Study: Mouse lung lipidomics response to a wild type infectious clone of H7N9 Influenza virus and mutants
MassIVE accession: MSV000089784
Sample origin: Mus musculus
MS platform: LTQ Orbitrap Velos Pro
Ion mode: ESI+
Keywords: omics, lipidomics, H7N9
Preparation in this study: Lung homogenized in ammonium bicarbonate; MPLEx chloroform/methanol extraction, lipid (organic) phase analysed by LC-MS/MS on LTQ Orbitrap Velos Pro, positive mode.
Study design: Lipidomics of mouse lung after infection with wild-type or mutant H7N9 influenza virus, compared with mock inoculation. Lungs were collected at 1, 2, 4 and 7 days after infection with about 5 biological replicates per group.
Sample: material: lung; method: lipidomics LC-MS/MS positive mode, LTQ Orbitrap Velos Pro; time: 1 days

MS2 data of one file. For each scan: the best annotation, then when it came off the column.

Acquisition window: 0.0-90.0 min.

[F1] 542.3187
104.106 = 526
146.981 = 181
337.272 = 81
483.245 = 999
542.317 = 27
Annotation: Ion C26H50NNaO7P+, likely [M+Na]+ of C26H50NO7P; structure open. (p = 0.98). tR 13.5 min.
Annotated peaks: m/z 104.106 C5H14NO+; m/z 146.981 C2H5NaO4P+; m/z 337.272 C21H37O3+; m/z 483.245 C23H41NaO7P+ (loss of C3H9N); m/z 542.317 C26H50NNaO7P+ (precursor)

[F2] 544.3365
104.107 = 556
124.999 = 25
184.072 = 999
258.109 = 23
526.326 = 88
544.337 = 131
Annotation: lysophosphatidylcholine; LPC 20:4; C28H50NO7P; [M+H]+. tR 13.3 min.
Annotated peaks: m/z 104.107 C5H14NO+; m/z 184.072 C5H15NO4P+; m/z 526.326 C28H49NO6P+ (loss of H2O); m/z 544.337 C28H51NO7P+ (precursor)

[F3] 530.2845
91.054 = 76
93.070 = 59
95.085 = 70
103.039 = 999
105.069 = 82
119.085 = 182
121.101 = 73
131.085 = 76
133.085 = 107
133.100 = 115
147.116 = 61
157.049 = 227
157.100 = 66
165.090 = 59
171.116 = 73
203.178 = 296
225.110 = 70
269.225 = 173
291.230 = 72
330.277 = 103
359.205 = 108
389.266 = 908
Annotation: Ion C26H45NO8P+, likely [M+H]+ of C26H44NO8P; structure open. (p = 0.97). tR 14.0 min.
Annotated peaks: m/z 91.054 C7H7+; m/z 93.070 C7H9+; m/z 95.085 C7H11+; m/z 103.039 C4H7O3+; m/z 105.069 C8H9+; m/z 119.085 C9H11+; m/z 121.101 C9H13+; m/z 131.085 C10H11+; m/z 133.085 C6H13O3+; m/z 133.100 C10H13+; m/z 147.116 C11H15+; m/z 157.049 C7H9O4+; m/z 157.100 C12H13+; m/z 165.090 C10H13O2+; m/z 171.116 C13H15+; m/z 203.178 C15H23+; m/z 225.110 C12H17O4+; m/z 269.225 C20H29+; m/z 291.230 C19H31O2+; m/z 330.277 C22H36NO+; m/z 389.266 C24H37O4+ (loss of C2H8NO4P)
Candidates for C26H44NO8P [M+H]+, with the chance of each: CCCCCC=CCC=CCC=CCC=CCCCC(=O)OCC(COP(=O)(O)OCCN)OC=O (in silico): 7%; CCCCCC=CCC=CCC=CCC=CCCCC(=O)OC(COC=O)COP(=O)(O)OCCN (in silico): 6%; not listed: 87%

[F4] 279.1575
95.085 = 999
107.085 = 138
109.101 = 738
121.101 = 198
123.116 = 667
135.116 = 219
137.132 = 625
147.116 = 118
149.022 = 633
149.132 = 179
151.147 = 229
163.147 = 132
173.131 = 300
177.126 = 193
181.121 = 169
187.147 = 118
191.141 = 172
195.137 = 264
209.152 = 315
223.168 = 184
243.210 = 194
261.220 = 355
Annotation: Ion C16H23O4+, likely [M+H]+ of C16H22O4; structure open. (p = 0.90). tR 7.6 min.
Annotated peaks: m/z 95.085 C7H11+ (loss of C9H12O4); m/z 107.085 C8H11+ (loss of C8H12O4); m/z 109.101 C8H13+ (loss of C8H10O4); m/z 121.101 C9H13+ (loss of C7H10O4); m/z 123.116 C9H15+ (loss of C7H8O4); m/z 135.116 C10H15+ (loss of C6H8O4); m/z 137.132 C10H17+ (loss of C6H6O4); m/z 147.116 C11H15+ (loss of C5H8O4); m/z 149.022 C8H5O3+ (loss of C8H18O); m/z 149.132 C11H17+ (loss of C5H6O4); m/z 151.147 C11H19+ (loss of C5H4O4); m/z 163.147 C12H19+ (loss of C4H4O4); m/z 173.131 C13H17+ (loss of C3H6O4); m/z 177.126 C12H17O+ (loss of C4H6O3); m/z 181.121 C11H17O2+ (loss of C5H6O2); m/z 187.147 C14H19+ (loss of C2H4O4); m/z 191.141 C13H19O+ (loss of C3H4O3); m/z 195.137 C12H19O2+ (loss of C4H4O2); m/z 209.152 C13H21O2+ (loss of C3H2O2); m/z 223.168 C14H23O2+ (loss of C2O2)

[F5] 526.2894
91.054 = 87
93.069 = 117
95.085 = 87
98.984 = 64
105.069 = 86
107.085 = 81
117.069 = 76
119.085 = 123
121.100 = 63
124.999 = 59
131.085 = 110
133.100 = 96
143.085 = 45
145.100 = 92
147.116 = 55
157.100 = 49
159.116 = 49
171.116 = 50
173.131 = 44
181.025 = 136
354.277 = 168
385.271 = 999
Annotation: [M+H]+ of LPE 22:6, C27H44NO7P (rule-based lipid annotation). Double-bond position and branching are not determined. tR 13.2 min.
Annotated peaks: m/z 91.054 C7H7+; m/z 93.069 C7H9+; m/z 95.085 C7H11+; m/z 98.984 H4O4P+; m/z 105.069 C8H9+; m/z 107.085 C8H11+; m/z 117.069 C9H9+; m/z 119.085 C9H11+; m/z 121.100 C9H13+; m/z 131.085 C10H11+; m/z 133.100 C10H13+; m/z 143.085 C11H11+; m/z 145.100 C11H13+; m/z 147.116 C11H15+; m/z 157.100 C12H13+; m/z 159.116 C12H15+; m/z 171.116 C13H15+; m/z 173.131 C13H17+; m/z 181.025 C5H10O5P+; m/z 354.277 C24H36NO+ (loss of C3H9O6P); m/z 385.271 C25H37O3+ (loss of C2H8NO4P)

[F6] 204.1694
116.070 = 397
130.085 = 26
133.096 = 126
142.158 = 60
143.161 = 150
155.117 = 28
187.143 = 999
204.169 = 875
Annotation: Ion formula C9H22N3O2+; adduct and structure open. (p = 0.99). tR 5.9 min.
Annotated peaks: m/z 116.070 C5H10NO2+ (loss of C4H12N2); m/z 133.096 C5H13N2O2+ (loss of C4H9N); m/z 187.143 C9H19N2O2+ (loss of NH3); m/z 204.169 C9H22N3O2+ (precursor)
Candidates for C9H21N3O2 [M+H]+, with the chance of each: methyl N-[3-(4-aminobutylamino)propyl]carbamate, COC(=O)NCCCNCCCCN: 10%; NCCCNCCCCNC(=O)CO (in silico): 3%; methyl N-[4-(3-aminopropylamino)butyl]carbamate, COC(=O)NCCCCNCCCN (in silico): 3%; not listed: 84%

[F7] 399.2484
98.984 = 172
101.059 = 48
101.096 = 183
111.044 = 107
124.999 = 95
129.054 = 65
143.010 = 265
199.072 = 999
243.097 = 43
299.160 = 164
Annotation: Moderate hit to Tri(butoxyethyl)phosphate, CCCCOCCOP(=O)(OCCOCCCC)OCCOCCCC; C18H39O7P as [M+H]+. The formula is firmer than the structure. tR 6.4 min.
Annotated peaks: m/z 124.999 C2H6O4P+; m/z 143.010 C2H8O5P+; m/z 199.072 C6H16O5P+; m/z 243.097 C8H20O6P+ (loss of C10H20O); m/z 299.160 C12H28O6P+ (loss of C6H12O)

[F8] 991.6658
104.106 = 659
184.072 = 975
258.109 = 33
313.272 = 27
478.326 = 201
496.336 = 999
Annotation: Ion formula C48H101N2O14P2+; adduct and structure open. (p = 0.99). tR 15.9 min.
Annotated peaks: m/z 104.106 C5H14NO+; m/z 184.072 C5H15NO4P+; m/z 478.326 C24H49NO6P+; m/z 496.336 C24H51NO7P+

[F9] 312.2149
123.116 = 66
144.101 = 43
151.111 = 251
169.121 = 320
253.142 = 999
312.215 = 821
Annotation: Ion formula C17H30NO4+; adduct and structure open. (p = 0.98). tR 4.6 min.
Annotated peaks: m/z 123.116 C9H15+ (loss of C8H15NO4); m/z 144.101 C7H14NO2+ (loss of C10H16O2); m/z 151.111 C10H15O+ (loss of C7H15NO3); m/z 169.121 C10H17O2+ (loss of C7H13NO2); m/z 253.142 C14H21O4+ (loss of C3H9N); m/z 312.215 C17H30NO4+ (precursor)

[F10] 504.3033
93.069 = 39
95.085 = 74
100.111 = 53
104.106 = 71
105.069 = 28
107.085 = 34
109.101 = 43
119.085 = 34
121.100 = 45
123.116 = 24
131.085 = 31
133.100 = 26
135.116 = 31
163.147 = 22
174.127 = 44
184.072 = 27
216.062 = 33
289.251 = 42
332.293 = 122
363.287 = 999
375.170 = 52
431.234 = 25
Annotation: Lipid: LPE 20:3 (C25H46NO7P, [M+H]+). The chain is known only by its carbons and double bonds. tR 15.5 min.
Annotated peaks: m/z 95.085 C7H11+; m/z 100.111 C6H14N+; m/z 109.101 C8H13+; m/z 121.100 C9H13+; m/z 174.127 C12H16N+; m/z 289.251 C20H33O+; m/z 332.293 C22H38NO+ (loss of C3H9O6P); m/z 363.287 C23H39O3+ (loss of C2H8NO4P)

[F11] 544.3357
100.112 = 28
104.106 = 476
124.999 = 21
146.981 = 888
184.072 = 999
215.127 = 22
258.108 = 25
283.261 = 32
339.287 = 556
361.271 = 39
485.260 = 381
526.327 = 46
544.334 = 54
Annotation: Ion formula C26H52NNaO7P+; adduct and structure open. (p = 1.00). tR 15.8 min.
Annotated peaks: m/z 104.106 C5H14NO+; m/z 146.981 C2H5NaO4P+; m/z 339.287 C21H39O3+; m/z 485.260 C23H43NaO7P+ (loss of C3H9N); m/z 544.334 C26H52NNaO7P+ (precursor)

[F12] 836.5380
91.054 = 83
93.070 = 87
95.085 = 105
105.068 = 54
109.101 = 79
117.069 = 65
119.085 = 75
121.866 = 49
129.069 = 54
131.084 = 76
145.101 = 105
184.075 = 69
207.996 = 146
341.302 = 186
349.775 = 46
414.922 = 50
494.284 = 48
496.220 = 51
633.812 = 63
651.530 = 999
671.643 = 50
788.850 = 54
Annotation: phosphatidylserine; PS 40:6; C46H78NO10P; [M+H]+. Only the total of carbons and double bonds is known. tR 4.2 min.
Annotated peaks: m/z 91.054 C7H7+; m/z 93.070 C7H9+; m/z 95.085 C7H11+; m/z 109.101 C8H13+; m/z 117.069 C9H9+; m/z 119.085 C9H11+; m/z 129.069 C10H9+; m/z 131.084 C10H11+; m/z 145.101 C11H13+; m/z 341.302 C21H41O3+; m/z 494.284 C23H45NO8P+

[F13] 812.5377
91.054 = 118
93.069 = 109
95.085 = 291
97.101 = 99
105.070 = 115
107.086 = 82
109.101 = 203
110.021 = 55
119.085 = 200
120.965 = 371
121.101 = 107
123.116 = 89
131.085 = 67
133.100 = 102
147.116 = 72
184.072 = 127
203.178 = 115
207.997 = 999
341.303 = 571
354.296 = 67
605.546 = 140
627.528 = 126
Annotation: Lipid PS 38:4 (C44H78NO10P, [M+H]+), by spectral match. tR 9.7 min.
Annotated peaks: m/z 91.054 C7H7+; m/z 93.069 C7H9+; m/z 95.085 C7H11+; m/z 97.101 C7H13+; m/z 105.070 C8H9+; m/z 107.086 C8H11+; m/z 109.101 C8H13+; m/z 119.085 C9H11+; m/z 121.101 C9H13+; m/z 123.116 C9H15+; m/z 131.085 C10H11+; m/z 133.100 C10H13+; m/z 147.116 C11H15+; m/z 184.072 C5H15NO4P+; m/z 203.178 C15H23+; m/z 341.303 C21H41O3+

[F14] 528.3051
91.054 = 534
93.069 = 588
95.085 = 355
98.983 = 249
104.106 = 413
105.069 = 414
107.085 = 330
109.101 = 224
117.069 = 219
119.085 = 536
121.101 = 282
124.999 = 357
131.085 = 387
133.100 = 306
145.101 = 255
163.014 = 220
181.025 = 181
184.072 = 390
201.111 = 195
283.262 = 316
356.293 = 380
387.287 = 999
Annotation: Ion formula C27H47NO7P+; adduct and structure open. (p = 1.00). tR 16.0 min.
Annotated peaks: m/z 91.054 C7H7+; m/z 93.069 C7H9+; m/z 95.085 C7H11+; m/z 98.983 H4O4P+; m/z 104.106 C5H14NO+; m/z 105.069 C8H9+; m/z 107.085 C8H11+; m/z 109.101 C8H13+; m/z 117.069 C9H9+; m/z 119.085 C9H11+; m/z 121.101 C9H13+; m/z 124.999 C2H6O4P+; m/z 131.085 C10H11+; m/z 133.100 C10H13+; m/z 145.101 C11H13+; m/z 163.014 C5H8O4P+; m/z 181.025 C5H10O5P+; m/z 184.072 C5H15NO4P+; m/z 201.111 C10H17O4+; m/z 283.262 C18H35O2+; m/z 356.293 C24H38NO+ (loss of C3H9O6P); m/z 387.287 C25H39O3+ (loss of C2H8NO4P)

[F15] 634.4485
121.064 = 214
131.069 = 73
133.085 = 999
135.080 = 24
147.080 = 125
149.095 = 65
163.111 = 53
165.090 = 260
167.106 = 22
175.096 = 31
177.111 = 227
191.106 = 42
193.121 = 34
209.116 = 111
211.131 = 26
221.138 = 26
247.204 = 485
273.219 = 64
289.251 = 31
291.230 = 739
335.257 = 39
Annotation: Nonoxynol-9, CCCCCCCCCc1ccc(OCCOCCOCCOCCOCCOCCOCCOCCOCCO)cc1 or a close isomer (C33H60O10, [M+NH4]+). Class: Phenol ethers. (p = 0.97). tR 13.3 min.
Annotated peaks: m/z 121.064 C8H9O+; m/z 131.069 C6H11O3+; m/z 133.085 C6H13O3+; m/z 147.080 C10H11O+; m/z 149.095 C10H13O+; m/z 163.111 C11H15O+; m/z 165.090 C10H13O2+; m/z 177.111 C8H17O4+; m/z 191.106 C12H15O2+; m/z 209.116 C12H17O3+; m/z 247.204 C17H27O+; m/z 273.219 C19H29O+; m/z 291.230 C19H31O2+
Candidates for C33H60O10 [M+NH4]+, with the chance of each: Nonoxynol-9, CCCCCCCCCc1ccc(OCCOCCOCCOCCOCCOCCOCCOCCOCCO)cc1: 26%; CCC(C)CCC(CC)c1ccc(OCCOCCOCCOCCOCCOCCOCCOCCOCCO)cc1: 7%; CCC(C)CC(C)(CC)c1ccc(OCCOCCOCCOCCOCCOCCOCCOCCOCCO)cc1: 6%; CCCCCCC(C)(C)c1ccc(OCCOCCOCCOCCOCCOCCOCCOCCOCCO)cc1: 5%; not listed: 56%

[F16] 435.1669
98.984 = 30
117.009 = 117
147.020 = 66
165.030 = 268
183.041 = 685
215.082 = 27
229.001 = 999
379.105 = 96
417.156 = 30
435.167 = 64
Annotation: Ion C19H33O7P2+, likely [M+H]+ of C19H32O7P2; structure open. (p = 0.94). tR 16.6 min.
Annotated peaks: m/z 147.020 C5H8O3P+; m/z 165.030 C5H10O4P+; m/z 229.001 C5H11O6P2+; m/z 379.105 C15H25O7P2+ (loss of C4H8); m/z 435.167 C19H33O7P2+ (precursor)
Candidates for C19H32O7P2 [M+H]+, with the chance of each: CC(C)(C)c1ccc(OP2OCC(CO)(COP(O)O)CO2)c(C(C)(C)C)c1 (in silico): 20%; not listed: 80%

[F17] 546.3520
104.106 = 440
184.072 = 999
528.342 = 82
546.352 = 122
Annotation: [M+H]+ of LPC 20:3, C28H52NO7P (rule-based lipid annotation). Double-bond position and branching are not determined. tR 15.7 min.
Annotated peaks: m/z 104.106 C5H14NO+; m/z 184.072 C5H15NO4P+; m/z 528.342 C28H51NO6P+ (loss of H2O); m/z 546.352 C28H53NO7P+ (precursor)

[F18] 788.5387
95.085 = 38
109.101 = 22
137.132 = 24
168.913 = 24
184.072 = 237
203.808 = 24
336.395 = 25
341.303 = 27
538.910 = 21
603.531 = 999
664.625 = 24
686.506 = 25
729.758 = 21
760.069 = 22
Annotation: phosphatidylserine; PS 36:2; C42H78NO10P; [M+H]+. Sum composition; the individual chains are not resolved. tR 5.6 min.
Annotated peaks: m/z 603.531 C39H71O4+ (loss of C3H8NO6P)

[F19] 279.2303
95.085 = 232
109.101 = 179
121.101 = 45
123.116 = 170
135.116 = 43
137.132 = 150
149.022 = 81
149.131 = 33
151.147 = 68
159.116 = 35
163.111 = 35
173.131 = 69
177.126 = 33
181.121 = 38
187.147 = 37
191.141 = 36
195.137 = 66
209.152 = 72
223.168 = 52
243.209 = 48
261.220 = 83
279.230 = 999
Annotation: Ion formula C18H31O2+; adduct and structure open. (p = 1.00). tR 9.2 min.
Annotated peaks: m/z 95.085 C7H11+ (loss of C11H20O2); m/z 109.101 C8H13+ (loss of C10H18O2); m/z 121.101 C9H13+ (loss of C9H18O2); m/z 123.116 C9H15+ (loss of C9H16O2); m/z 135.116 C10H15+ (loss of C8H16O2); m/z 137.132 C10H17+ (loss of C8H14O2); m/z 149.131 C11H17+ (loss of C7H14O2); m/z 151.147 C11H19+ (loss of C7H12O2); m/z 163.111 C11H15O+ (loss of C7H16O); m/z 177.126 C12H17O+ (loss of C6H14O); m/z 181.121 C11H17O2+ (loss of C7H14); m/z 191.141 C13H19O+ (loss of C5H12O); m/z 195.137 C12H19O2+ (loss of C6H12); m/z 209.152 C13H21O2+ (loss of C5H10); m/z 223.168 C14H23O2+ (loss of C4H8); m/z 243.209 C18H27+ (loss of 2 H2O); m/z 261.220 C18H29O+ (loss of H2O); m/z 279.230 C18H31O2+ (precursor)

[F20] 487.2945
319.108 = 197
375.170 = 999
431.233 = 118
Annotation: Ion C29H44O4P+, likely [M+H]+ of C29H43O4P; structure open. Class: Organic phosphoric acids and derivatives. (p = 0.94). tR 9.1 min.
Annotated peaks: m/z 319.108 C17H20O4P+ (loss of C12H24); m/z 375.170 C21H28O4P+ (loss of C8H16); m/z 431.233 C25H36O4P+ (loss of C4H8)
Candidates for C29H43O4P [M+H]+, with the chance of each: CC(C)(C)c1cc2c(c(C(C)(C)C)c1)OP(=O)(O)Oc1c(cc(C(C)(C)C)cc1C(C)(C)C)C2: 52%; CC(C)(C)c1ccc2c(C(C)(C)C)c1Cc1c(C(C)(C)C)ccc(c1C(C)(C)C)OP(=O)(O)O2: 4%; COP1(=O)Oc2c(cc(C(C)(C)C)cc2C(C)(C)C)-c2cc(C(C)(C)C)cc(C(C)(C)C)c2O1: 4%; CC(C)(C)c1cc2c(c(C(C)(C)C)c1)Cc1c(cc(C(C)(C)C)cc1C(C)(C)C)OP(=O)(O)O2: 4%; not listed: 36%

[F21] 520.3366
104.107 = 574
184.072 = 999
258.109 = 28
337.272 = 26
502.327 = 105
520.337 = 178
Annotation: [M+H]+ of LPC 18:2, C26H50NO7P (rule-based lipid annotation). Double-bond position and branching are not determined. tR 13.6 min.
Annotated peaks: m/z 104.107 C5H14NO+; m/z 184.072 C5H15NO4P+; m/z 502.327 C26H49NO6P+ (loss of H2O); m/z 520.337 C26H51NO7P+ (precursor)
